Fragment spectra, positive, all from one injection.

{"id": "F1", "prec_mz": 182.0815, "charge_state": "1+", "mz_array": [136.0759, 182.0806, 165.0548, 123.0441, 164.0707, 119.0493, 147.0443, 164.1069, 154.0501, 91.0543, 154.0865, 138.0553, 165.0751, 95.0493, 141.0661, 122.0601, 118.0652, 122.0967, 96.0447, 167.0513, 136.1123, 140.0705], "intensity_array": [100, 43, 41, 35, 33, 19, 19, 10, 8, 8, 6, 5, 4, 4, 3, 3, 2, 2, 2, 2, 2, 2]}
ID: Composition C9H12NO3+; not identified further. It comes off at 1.0 min.
Annotated peaks: 91.0543: C7H7+ loss of C2H5NO3; 95.0493: C6H7O+ loss of C3H5NO2; 119.0493: C8H7O+ loss of CH5NO2; 123.0441: C7H7O2+ loss of C2H5NO; 136.0759: C8H10NO+ loss of CH2O2; 138.0553: C7H8NO2+ loss of C2H4O; 147.0443: C9H7O2+ loss of H2O + NH3; 154.0501: C7H8NO3+ loss of C2H4; 154.0865: C8H12NO2+ loss of CO; 164.0707: C9H10NO2+ loss of H2O; 165.0548: C9H9O3+ loss of NH3; 182.0806: C9H12NO3+ precursor

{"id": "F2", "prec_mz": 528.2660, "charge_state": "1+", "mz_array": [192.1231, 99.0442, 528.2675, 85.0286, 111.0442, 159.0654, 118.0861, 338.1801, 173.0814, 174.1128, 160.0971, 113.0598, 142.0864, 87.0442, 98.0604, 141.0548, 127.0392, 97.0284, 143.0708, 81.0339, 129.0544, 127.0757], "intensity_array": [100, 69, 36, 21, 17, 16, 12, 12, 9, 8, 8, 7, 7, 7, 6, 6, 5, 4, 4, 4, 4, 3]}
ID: Ion C22H42NO13+, likely [M+H]+ of C22H41NO13; structure open. Likely class: Organooxygen compounds. It comes off at 1.0 min.
Annotated peaks: 85.0286: C4H5O2+; 87.0442: C4H7O2+; 97.0284: C5H5O2+; 98.0604: C5H8NO+; 99.0442: C5H7O2+; 111.0442: C6H7O2+; 113.0598: C6H9O2+; 118.0861: C5H12NO2+; 127.0392: C6H7O3+; 141.0548: C7H9O3+; 142.0864: C7H12NO2+; 159.0654: C7H11O4+; 160.0971: C7H14NO3+; 173.0814: C8H13O4+; 174.1128: C8H16NO3+; 192.1231: C8H18NO4+; 338.1801: C14H28NO8+; 528.2675: C22H42NO13+ precursor

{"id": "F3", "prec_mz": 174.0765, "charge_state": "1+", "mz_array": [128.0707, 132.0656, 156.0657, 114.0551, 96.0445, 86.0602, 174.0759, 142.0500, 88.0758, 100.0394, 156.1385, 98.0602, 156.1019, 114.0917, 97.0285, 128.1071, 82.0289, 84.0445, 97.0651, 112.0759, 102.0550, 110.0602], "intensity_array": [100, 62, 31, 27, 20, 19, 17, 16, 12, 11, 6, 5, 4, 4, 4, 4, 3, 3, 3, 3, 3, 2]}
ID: Ion C7H12NO4+, likely [M+H]+ of C7H11NO4; structure open. It comes off at 0.9 min.
Annotated peaks: 86.0602: C4H8NO+ loss of C3H4O3; 88.0758: C4H10NO+ loss of C3H2O3; 96.0445: C5H6NO+ loss of C2H6O3; 98.0602: C5H8NO+ loss of C2H4O3; 100.0394: C4H6NO2+ loss of C3H6O2; 114.0551: C5H8NO2+ loss of C2H4O2; 128.0707: C6H10NO2+ loss of CH2O2; 132.0656: C5H10NO3+ loss of C2H2O; 142.0500: C6H8NO3+ loss of CH4O; 156.0657: C7H10NO3+ loss of H2O; 174.0759: C7H12NO4+ precursor

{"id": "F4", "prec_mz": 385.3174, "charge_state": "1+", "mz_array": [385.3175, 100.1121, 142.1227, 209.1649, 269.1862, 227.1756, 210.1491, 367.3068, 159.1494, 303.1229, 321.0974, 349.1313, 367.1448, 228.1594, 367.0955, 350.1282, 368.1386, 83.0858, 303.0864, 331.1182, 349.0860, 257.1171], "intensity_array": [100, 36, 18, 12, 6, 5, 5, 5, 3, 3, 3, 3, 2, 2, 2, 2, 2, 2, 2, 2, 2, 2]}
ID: Ion C20H41N4O3+, likely [M+H]+ of C20H40N4O3; structure open. Likely class: Carboxylic acids and derivatives. It comes off at 3.5 min.
Chance of each structure for C20H40N4O3 [M+H]+: CC(=O)NCCCCCCNC(=O)CCCCC(=O)NCCCCCCN (in silico), p=19%; other, p=81%
Annotated peaks: 83.0858: C6H11+; 100.1121: C6H14N+; 142.1227: C8H16NO+; 159.1494: C8H19N2O+; 209.1649: C12H21N2O+; 210.1491: C12H20NO2+; 227.1756: C12H23N2O2+; 228.1594: C12H22NO3+; 269.1862: C14H25N2O3+; 367.3068: C20H39N4O2+ loss of H2O; 385.3175: C20H41N4O3+ precursor

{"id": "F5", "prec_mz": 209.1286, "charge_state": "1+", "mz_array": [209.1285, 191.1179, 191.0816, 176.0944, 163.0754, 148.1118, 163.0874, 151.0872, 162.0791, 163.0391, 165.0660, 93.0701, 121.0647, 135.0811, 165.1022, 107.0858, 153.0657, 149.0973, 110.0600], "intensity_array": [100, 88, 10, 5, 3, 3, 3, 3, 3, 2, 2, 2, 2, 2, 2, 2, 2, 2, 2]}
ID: Composition C11H17N2O2+; not identified further. It comes off at 2.3 min.
Annotated peaks: 191.1179: C11H15N2O+ loss of H2O; 209.1285: C11H17N2O2+ precursor

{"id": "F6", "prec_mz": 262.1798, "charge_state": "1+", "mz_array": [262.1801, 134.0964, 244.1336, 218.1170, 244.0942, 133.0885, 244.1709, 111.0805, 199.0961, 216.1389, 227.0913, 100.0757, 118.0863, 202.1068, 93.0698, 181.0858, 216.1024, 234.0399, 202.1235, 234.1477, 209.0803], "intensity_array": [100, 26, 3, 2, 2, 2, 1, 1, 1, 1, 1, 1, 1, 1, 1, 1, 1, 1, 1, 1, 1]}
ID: Composition C16H24NO2+; not identified further. It comes off at 2.9 min.
Annotated peaks: 111.0805: C7H11O+; 134.0964: C9H12N+; 216.1389: C14H18NO+ loss of C2H6O; 218.1170: C13H16NO2+ loss of C3H8; 262.1801: C16H24NO2+ precursor

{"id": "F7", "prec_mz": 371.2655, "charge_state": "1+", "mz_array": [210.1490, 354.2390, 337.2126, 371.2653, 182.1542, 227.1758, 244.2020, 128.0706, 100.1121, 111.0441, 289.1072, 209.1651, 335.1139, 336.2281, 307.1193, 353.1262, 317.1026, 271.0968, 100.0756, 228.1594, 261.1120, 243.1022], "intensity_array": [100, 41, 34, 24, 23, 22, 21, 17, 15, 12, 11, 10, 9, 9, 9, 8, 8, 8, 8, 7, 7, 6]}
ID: Ion C18H35N4O4+, likely [M+H]+ of C18H34N4O4; structure open. It comes off at 3.4 min.
Chance of each structure for C18H34N4O4 [M+H]+: N'-[6-[(6-amino-6-oxohexanoyl)amino]hexyl]hexanediamide, NC(=O)CCCCC(=O)NCCCCCCNC(=O)CCCCC(N)=O, p=44%; other, p=56%
Annotated peaks: 100.0756: C5H10NO+; 100.1121: C6H14N+; 111.0441: C6H7O2+; 128.0706: C6H10NO2+; 182.1542: C11H20NO+; 209.1651: C12H21N2O+; 210.1490: C12H20NO2+; 227.1758: C12H23N2O2+; 228.1594: C12H22NO3+; 244.2020: C12H26N3O2+; 336.2281: C18H30N3O3+ loss of H2O + NH3; 354.2390: C18H32N3O4+ loss of NH3; 371.2653: C18H35N4O4+ precursor

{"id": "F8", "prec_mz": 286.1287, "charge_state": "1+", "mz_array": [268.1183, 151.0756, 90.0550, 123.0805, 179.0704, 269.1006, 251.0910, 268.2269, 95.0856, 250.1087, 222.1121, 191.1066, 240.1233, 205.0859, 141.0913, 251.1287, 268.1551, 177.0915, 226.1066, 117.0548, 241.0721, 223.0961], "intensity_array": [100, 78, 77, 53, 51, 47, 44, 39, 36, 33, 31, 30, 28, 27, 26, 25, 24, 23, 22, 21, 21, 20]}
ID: Ion C13H20NO6+, likely [M+H]+ of C13H19NO6; structure open. It comes off at 3.4 min.
Annotated peaks: 90.0550: C3H8NO2+; 95.0856: C7H11+; 117.0548: C5H9O3+; 141.0913: C8H13O2+; 151.0756: C9H11O2+; 177.0915: C11H13O2+; 179.0704: C10H11O3+; 191.1066: C12H15O2+ loss of CH5NO4; 205.0859: C12H13O3+ loss of CH7NO3; 222.1121: C12H16NO3+ loss of CH2O2 + H2O; 223.0961: C12H15O4+ loss of CH5NO2; 226.1066: C11H16NO4+ loss of C2H4O2; 240.1233: C12H18NO4+ loss of CH2O2; 251.0910: C13H15O5+ loss of H2O + NH3; 268.1183: C13H18NO5+ loss of H2O

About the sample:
Source given for the study: environmental samples
Instrument: Q Exactive
Material: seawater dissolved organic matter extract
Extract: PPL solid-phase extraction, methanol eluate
Setting: dark incubation experiment
Study: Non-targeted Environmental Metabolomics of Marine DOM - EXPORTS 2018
